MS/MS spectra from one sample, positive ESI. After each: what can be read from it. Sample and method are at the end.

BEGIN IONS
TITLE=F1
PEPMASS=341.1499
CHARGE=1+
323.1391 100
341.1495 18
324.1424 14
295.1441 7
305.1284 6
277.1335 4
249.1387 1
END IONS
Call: Ion C19H21N2O4+, likely [M+H]+ of C19H20N2O4; structure open. (p = 0.96). Retention time: 255 s.
Peak assignments: 295.1441 C18H19N2O2+; 305.1284 C19H17N2O2+; 323.1391 C19H19N2O3+; 341.1495 precursor
Possible structures for C19H20N2O4 [M+H]+ (probability): Nonocarboline C, CC(C)(O)CCCC(=O)c1nc(C(=O)O)cc2c1[nH]c1ccccc12 0.07; Nonocarboline D, CC(O)CCCCC(=O)c1nc(C(=O)O)cc2c1[nH]c1ccccc12 0.07; something else 0.86

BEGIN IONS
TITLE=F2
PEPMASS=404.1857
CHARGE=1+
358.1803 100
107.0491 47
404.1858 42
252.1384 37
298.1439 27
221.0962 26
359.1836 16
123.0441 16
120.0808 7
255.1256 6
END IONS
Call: Ion C25H26NO4+, likely [M+H]+ of C25H25NO4; structure open. (p = 0.93). Retention time: 268 s.
Peak assignments: 107.0491 C7H7O+; 120.0808 C8H10N+; 123.0441 C7H7O2+; 221.0962 C16H13O+; 252.1384 C17H18NO+; 298.1439 C18H20NO3+; 358.1803 C24H24NO2+; 404.1858 precursor

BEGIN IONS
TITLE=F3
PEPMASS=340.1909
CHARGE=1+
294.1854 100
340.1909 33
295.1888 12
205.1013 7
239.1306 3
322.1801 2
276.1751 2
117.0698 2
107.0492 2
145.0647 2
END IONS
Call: The ion is C21H26NO3+. (p = 1.00). Retention time: 270 s.
Peak assignments: 205.1013 C16H13+; 294.1854 C20H24NO+; 340.1909 precursor

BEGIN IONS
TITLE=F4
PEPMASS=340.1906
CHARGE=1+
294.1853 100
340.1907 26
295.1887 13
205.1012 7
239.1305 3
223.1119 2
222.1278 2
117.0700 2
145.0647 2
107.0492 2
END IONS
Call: The ion is C21H26NO3+. (p = 1.00). Retention time: 291 s.
Peak assignments: 205.1012 C16H13+; 294.1853 C20H24NO+; 340.1907 precursor

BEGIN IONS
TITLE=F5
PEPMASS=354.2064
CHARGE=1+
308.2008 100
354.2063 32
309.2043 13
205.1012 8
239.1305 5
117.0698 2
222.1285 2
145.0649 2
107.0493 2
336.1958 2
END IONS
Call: The ion is C22H28NO3+. (p = 0.99). Retention time: 296 s.
Peak assignments: 205.1012 C16H13+; 308.2008 C21H26NO+; 354.2063 precursor

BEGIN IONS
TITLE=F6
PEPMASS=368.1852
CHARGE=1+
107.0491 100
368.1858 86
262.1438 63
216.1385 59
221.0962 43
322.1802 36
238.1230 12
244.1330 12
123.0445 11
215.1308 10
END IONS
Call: Ion C22H26NO4+, likely [M+H]+ of C22H25NO4; structure open. (p = 0.95). Retention time: 356 s.
Peak assignments: 107.0491 C7H7O+; 123.0445 C7H7O2+; 215.1308 C14H17NO+•; 216.1385 C14H18NO+; 221.0962 C16H13O+; 238.1230 C16H16NO+; 244.1330 C15H18NO2+; 262.1438 C15H20NO3+; 322.1802 C21H24NO2+; 368.1858 precursor

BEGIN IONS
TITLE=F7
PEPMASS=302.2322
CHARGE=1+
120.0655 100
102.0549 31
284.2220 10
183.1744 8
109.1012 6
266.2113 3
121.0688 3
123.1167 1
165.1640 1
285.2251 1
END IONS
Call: Ion C16H32NO4+, likely [M+H]+ of C16H31NO4; structure open. Class: Carboxylic acids and derivatives. (p = 0.96). Retention time: 388 s.
Peak assignments: 102.0549 C4H8NO2+; 109.1012 C8H13+; 120.0655 C4H10NO3+; 183.1744 C12H23O+; 284.2220 C16H30NO3+
Possible structures for C16H31NO4 [M+H]+ (probability): Thr-C12:0, CCCCCCCCCCCC(=O)NC(C(=O)O)C(C)O 0.21; something else 0.79

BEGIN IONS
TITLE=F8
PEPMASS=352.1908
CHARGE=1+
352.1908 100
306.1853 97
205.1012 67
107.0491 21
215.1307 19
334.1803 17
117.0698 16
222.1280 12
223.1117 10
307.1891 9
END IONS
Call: The ion is C22H26NO3+. (p = 0.99). Retention time: 427 s.
Peak assignments: 107.0491 C7H7O+; 117.0698 C9H9+; 205.1012 C16H13+; 215.1307 C14H17NO+•; 222.1280 C16H16N+; 223.1117 C16H15O+; 306.1853 C21H24NO+; 334.1803 C22H24NO2+; 352.1908 precursor

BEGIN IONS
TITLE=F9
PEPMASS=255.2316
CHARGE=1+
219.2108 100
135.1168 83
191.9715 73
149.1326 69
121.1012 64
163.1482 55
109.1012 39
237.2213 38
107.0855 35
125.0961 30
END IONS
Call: The ion is C16H31O2+. (p = 1.00). Retention time: 435 s.
Peak assignments: 107.0855 C8H11+; 109.1012 C8H13+; 121.1012 C9H13+; 125.0961 C8H13O+; 135.1168 C10H15+; 219.2108 C16H27+; 237.2213 C16H29O+

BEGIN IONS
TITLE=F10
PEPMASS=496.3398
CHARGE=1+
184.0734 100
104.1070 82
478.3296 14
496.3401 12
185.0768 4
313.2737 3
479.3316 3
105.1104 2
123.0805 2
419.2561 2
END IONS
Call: lysophosphatidylcholine; LPC 16:0; C24H50NO7P; [M+H]+. Retention time: 436 s.
Peak assignments: 104.1070 C5H14NO+; 184.0734 C5H15NO4P+; 478.3296 C24H49NO6P+; 496.3401 precursor

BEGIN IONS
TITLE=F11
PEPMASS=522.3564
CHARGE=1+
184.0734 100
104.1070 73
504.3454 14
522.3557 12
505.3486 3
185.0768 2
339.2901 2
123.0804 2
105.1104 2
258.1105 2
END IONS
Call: LPC 18:1, C26H52NO7P, [M+H]+; lysophosphatidylcholine by its class-specific fragments. Retention time: 442 s.
Peak assignments: 104.1070 C5H14NO+; 184.0734 C5H15NO4P+; 504.3454 C26H51NO6P+; 522.3557 precursor

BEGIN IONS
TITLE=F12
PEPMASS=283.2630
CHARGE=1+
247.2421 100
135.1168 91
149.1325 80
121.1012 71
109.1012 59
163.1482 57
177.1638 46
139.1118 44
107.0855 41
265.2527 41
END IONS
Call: Ion C18H35O2+, likely [M+H]+ of C18H34O2; structure open. (p = 0.95). Retention time: 466 s.
Peak assignments: 107.0855 C8H11+; 109.1012 C8H13+; 121.1012 C9H13+; 135.1168 C10H15+; 139.1118 C9H15O+; 149.1325 C11H17+; 247.2421 C18H31+; 265.2527 C18H33O+

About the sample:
Organism: Streptomyces sp. CF124
Instrument: Q Exactive
Medium: R2A
Method: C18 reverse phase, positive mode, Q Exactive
Material: culture supernatant
Extract: methanol-water (1:1)
Strain: Streptomyces sp. CF124
Data set: Populus trees 153 microbial isolates
MassIVE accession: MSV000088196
